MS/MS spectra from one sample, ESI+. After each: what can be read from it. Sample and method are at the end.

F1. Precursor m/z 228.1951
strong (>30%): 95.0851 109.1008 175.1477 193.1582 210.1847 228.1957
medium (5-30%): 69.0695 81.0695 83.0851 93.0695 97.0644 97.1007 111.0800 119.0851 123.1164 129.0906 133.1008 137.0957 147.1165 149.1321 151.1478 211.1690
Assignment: Composition C13H26NO2+; not identified further. Likely class: Fatty Acyls. Observed at 10.8 min.
Fragment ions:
  69.0695 C5H9+ loss of C8H17NO2
  81.0695 C6H9+ loss of C7H17NO2
  83.0851 C6H11+ loss of C7H15NO2
  93.0695 C7H9+ loss of C6H17NO2
  95.0851 C7H11+ loss of C6H15NO2
  97.0644 C6H9O+ loss of C7H17NO
  97.1007 C7H13+ loss of C6H13NO2
  109.1008 C8H13+ loss of C5H13NO2
  111.0800 C7H11O+ loss of C6H15NO
  119.0851 C9H11+ loss of C4H15NO2
  123.1164 C9H15+ loss of C4H11NO2
  129.0906 C7H13O2+ loss of C6H13N
  133.1008 C10H13+ loss of C3H13NO2
  147.1165 C11H15+ loss of C2H11NO2
  149.1321 C11H17+ loss of C2H9NO2
  151.1478 C11H19+ loss of C2H7NO2
  175.1477 C13H19+ loss of 2 H2O + NH3
  193.1582 C13H21O+ loss of H2O + NH3
  210.1847 C13H24NO+ loss of H2O
  211.1690 C13H23O2+ loss of NH3
  228.1957 C13H26NO2+ (precursor)

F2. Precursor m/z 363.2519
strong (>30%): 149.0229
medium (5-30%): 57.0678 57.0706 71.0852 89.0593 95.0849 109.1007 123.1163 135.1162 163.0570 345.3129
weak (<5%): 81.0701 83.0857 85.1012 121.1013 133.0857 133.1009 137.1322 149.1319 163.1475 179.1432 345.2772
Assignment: Ion C22H35O4+, likely [M+H]+ of C22H34O4; structure open. Likely class: Benzene and substituted derivatives. Observed at 10.9 min.
Structure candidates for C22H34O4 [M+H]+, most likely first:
  Diisoheptyl phthalate, CC(C)CCCCOC(=O)c1ccccc1C(=O)OCCCCC(C)C, p=0.20
  Diheptyl phthalate, CCCCCCCOC(=O)c1ccccc1C(=O)OCCCCCCC, p=0.20
  bis(2,4-dimethylpentan-3-yl) benzene-1,2-dicarboxylate, CC(C)C(OC(=O)c1ccccc1C(=O)OC(C(C)C)C(C)C)C(C)C, p=0.05
  not listed, p=0.55
Fragment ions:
  57.0706 C4H9+
  71.0852 C5H11+
  83.0857 C6H11+
  85.1012 C6H13+
  95.0849 C7H11+
  109.1007 C8H13+
  121.1013 C9H13+
  123.1163 C9H15+
  135.1162 C10H15+
  149.0229 C8H5O3+
  149.1319 C11H17+
  163.1475 C12H19+

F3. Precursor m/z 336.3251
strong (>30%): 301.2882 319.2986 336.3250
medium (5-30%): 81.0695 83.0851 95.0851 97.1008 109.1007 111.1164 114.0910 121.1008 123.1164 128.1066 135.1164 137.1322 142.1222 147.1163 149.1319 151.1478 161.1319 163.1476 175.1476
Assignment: Composition C22H42NO+; not identified further. Observed at 11.1 min.
Fragment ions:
  81.0695 C6H9+
  83.0851 C6H11+
  95.0851 C7H11+
  97.1008 C7H13+
  109.1007 C8H13+
  111.1164 C8H15+
  114.0910 C6H12NO+
  121.1008 C9H13+
  123.1164 C9H15+
  128.1066 C7H14NO+
  135.1164 C10H15+
  137.1322 C10H17+ loss of C12H25NO
  142.1222 C8H16NO+ loss of C14H26
  147.1163 C11H15+ loss of C11H27NO
  149.1319 C11H17+ loss of C11H25NO
  151.1478 C11H19+ loss of C11H23NO
  161.1319 C12H17+ loss of C10H25NO
  163.1476 C12H19+ loss of C10H23NO
  175.1476 C13H19+ loss of C9H23NO
  301.2882 C22H37+ loss of H2O + NH3
  319.2986 C22H39O+ loss of NH3
  336.3250 C22H42NO+ (precursor)

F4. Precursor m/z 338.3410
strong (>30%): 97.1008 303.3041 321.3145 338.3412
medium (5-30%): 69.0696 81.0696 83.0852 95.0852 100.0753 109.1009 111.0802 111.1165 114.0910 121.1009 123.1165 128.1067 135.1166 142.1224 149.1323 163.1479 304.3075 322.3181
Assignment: C22H43NO, seen as [M+H]+: FA 22:1 amide. Observed at 11.5 min.
Fragment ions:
  69.0696 C5H9+
  81.0696 C6H9+
  83.0852 C6H11+
  95.0852 C7H11+
  97.1008 C7H13+
  100.0753 C5H10NO+
  109.1009 C8H13+
  111.0802 C7H11O+
  111.1165 C8H15+
  114.0910 C6H12NO+
  121.1009 C9H13+
  123.1165 C9H15+
  128.1067 C7H14NO+
  135.1166 C10H15+
  142.1224 C8H16NO+ loss of C14H28
  149.1323 C11H17+ loss of C11H27NO
  163.1479 C12H19+ loss of C10H25NO
  303.3041 C22H39+ loss of H2O + NH3
  321.3145 C22H41O+ loss of NH3
  338.3412 C22H44NO+ (precursor)

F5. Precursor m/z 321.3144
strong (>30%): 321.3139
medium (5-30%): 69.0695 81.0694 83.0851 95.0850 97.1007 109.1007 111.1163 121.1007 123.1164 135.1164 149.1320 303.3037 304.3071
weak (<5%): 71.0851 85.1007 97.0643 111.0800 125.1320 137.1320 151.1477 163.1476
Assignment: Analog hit: FA 18:1 | [M+H-H2O]+ | delta +56.0626 | +C4H8. That gives C22H41O+. Likely change: C4H8 more (longer chain). Possibly an in-source product of F4. Observed at 11.5 min.
Fragment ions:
  69.0695 C5H9+
  71.0851 C5H11+
  81.0694 C6H9+
  83.0851 C6H11+
  85.1007 C6H13+
  95.0850 C7H11+
  97.0643 C6H9O+
  97.1007 C7H13+
  109.1007 C8H13+
  111.0800 C7H11O+
  111.1163 C8H15+
  121.1007 C9H13+
  123.1164 C9H15+ loss of C13H26O
  125.1320 C9H17+ loss of C13H24O
  135.1164 C10H15+ loss of C12H26O
  137.1320 C10H17+ loss of C12H24O
  149.1320 C11H17+ loss of C11H24O
  151.1477 C11H19+ loss of C11H22O
  163.1476 C12H19+ loss of C10H22O
  303.3037 C22H39+ loss of H2O
  321.3139 C22H41O+ (precursor)

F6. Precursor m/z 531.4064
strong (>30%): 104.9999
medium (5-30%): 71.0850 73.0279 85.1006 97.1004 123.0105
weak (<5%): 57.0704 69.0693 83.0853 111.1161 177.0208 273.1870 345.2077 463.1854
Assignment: [M+H]+ of C30H58O5S; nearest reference C(CSCCC(=O)OCCCCCCC(O)CCCCC)C(=O)OCCCCCCCCCCCC, or a close isomer. Branching and double-bond position are not determined by this spectrum. (Organic acids and derivatives > Carboxylic acids and derivatives). Observed at 12.3 min.
Fragment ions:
  71.0850 C5H11+
  73.0279 C3H5O2+
  83.0853 C6H11+
  85.1006 C6H13+
  97.1004 C7H13+
  104.9999 C3H5O2S+
  111.1161 C8H15+
  123.0105 C3H7O3S+
  177.0208 C6H9O4S+
  273.1870 C15H29O2S+
  345.2077 C18H33O4S+ loss of C12H26O

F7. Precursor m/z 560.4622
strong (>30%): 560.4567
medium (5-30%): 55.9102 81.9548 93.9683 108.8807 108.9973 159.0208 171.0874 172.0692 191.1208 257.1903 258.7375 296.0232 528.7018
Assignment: Unassigned. Observed at 12.5 min.

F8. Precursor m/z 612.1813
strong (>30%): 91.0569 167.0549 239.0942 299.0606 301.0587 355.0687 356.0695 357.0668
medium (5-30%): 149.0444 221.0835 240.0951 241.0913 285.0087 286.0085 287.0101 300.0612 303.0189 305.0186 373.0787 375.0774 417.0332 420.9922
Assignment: Not annotated. Observed at 13.7 min.

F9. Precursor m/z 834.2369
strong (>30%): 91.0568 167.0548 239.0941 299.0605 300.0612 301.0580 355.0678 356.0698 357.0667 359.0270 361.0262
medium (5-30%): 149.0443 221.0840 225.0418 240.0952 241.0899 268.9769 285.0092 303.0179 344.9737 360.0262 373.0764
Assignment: Not annotated. Observed at 13.8 min.

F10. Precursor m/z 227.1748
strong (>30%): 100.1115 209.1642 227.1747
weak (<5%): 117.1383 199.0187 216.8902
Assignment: Composition C12H23N2O2+; not identified further. Observed at 14.1 min.
Fragment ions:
  100.1115 C6H14N+ loss of C6H9NO2
  209.1642 C12H21N2O+ loss of H2O
  227.1747 C12H23N2O2+ (precursor)

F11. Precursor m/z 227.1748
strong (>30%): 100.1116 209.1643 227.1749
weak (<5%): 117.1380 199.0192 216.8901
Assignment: Composition C12H23N2O2+; not identified further. Observed at 14.2 min.
Fragment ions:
  100.1116 C6H14N+ loss of C6H9NO2
  209.1643 C12H21N2O+ loss of H2O
  227.1749 C12H23N2O2+ (precursor)

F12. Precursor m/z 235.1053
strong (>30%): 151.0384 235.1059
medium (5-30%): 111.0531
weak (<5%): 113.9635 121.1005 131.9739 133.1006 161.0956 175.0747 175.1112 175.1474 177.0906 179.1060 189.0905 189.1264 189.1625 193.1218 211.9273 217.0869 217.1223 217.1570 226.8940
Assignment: Not annotated. Observed at 14.3 min.

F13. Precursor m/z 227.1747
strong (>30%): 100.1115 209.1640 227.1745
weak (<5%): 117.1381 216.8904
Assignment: Composition C12H23N2O2+; not identified further. Observed at 14.3 min.
Fragment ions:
  100.1115 C6H14N+ loss of C6H9NO2
  209.1640 C12H21N2O+ loss of H2O
  227.1745 C12H23N2O2+ (precursor)

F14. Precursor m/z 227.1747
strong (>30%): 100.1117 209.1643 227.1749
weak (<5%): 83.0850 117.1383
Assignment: Composition C12H23N2O2+; not identified further. Observed at 14.4 min.
Fragment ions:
  100.1117 C6H14N+ loss of C6H9NO2
  209.1643 C12H21N2O+ loss of H2O
  227.1749 C12H23N2O2+ (precursor)

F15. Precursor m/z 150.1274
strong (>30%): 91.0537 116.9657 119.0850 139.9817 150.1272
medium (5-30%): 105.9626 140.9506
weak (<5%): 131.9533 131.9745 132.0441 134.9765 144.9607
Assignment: Composition C10H16N+; not identified further. Likely class: Benzene and substituted derivatives. Observed at 14.4 min.
Fragment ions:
  91.0537 C7H7+ loss of C3H9N
  119.0850 C9H11+ loss of CH5N
  150.1272 C10H16N+ (precursor)

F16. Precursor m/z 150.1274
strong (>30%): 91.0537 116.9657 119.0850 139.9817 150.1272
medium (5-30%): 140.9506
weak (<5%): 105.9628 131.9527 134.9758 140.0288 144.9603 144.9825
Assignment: Composition C10H16N+; not identified further. Observed at 14.4 min.
Fragment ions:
  91.0537 C7H7+ loss of C3H9N
  119.0850 C9H11+ loss of CH5N
  150.1272 C10H16N+ (precursor)

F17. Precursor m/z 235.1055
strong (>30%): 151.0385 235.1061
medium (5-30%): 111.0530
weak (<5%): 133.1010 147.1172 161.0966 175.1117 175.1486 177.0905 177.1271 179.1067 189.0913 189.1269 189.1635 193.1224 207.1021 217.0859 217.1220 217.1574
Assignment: Unknown. Observed at 14.5 min.

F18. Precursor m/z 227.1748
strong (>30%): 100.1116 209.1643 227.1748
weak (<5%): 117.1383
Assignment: Composition C12H23N2O2+; not identified further. Observed at 14.6 min.
Fragment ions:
  100.1116 C6H14N+ loss of C6H9NO2
  209.1643 C12H21N2O+ loss of H2O
  227.1748 C12H23N2O2+ (precursor)

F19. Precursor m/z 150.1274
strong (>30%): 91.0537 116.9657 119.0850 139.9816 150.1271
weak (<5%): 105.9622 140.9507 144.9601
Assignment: Composition C10H16N+; not identified further. Observed at 14.6 min.
Fragment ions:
  91.0537 C7H7+ loss of C3H9N
  119.0850 C9H11+ loss of CH5N
  150.1271 C10H16N+ (precursor)

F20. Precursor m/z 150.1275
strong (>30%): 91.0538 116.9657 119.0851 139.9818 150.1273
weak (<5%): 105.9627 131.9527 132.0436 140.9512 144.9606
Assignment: Composition C10H16N+; not identified further. Likely class: Benzene and substituted derivatives. Observed at 14.6 min.
Fragment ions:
  91.0538 C7H7+ loss of C3H9N
  119.0851 C9H11+ loss of CH5N
  150.1273 C10H16N+ (precursor)

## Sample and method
Source given for the study: environmental samples
MS platform: LTQ Orbitrap Elite
Material: sea spray aerosol on filter
Project: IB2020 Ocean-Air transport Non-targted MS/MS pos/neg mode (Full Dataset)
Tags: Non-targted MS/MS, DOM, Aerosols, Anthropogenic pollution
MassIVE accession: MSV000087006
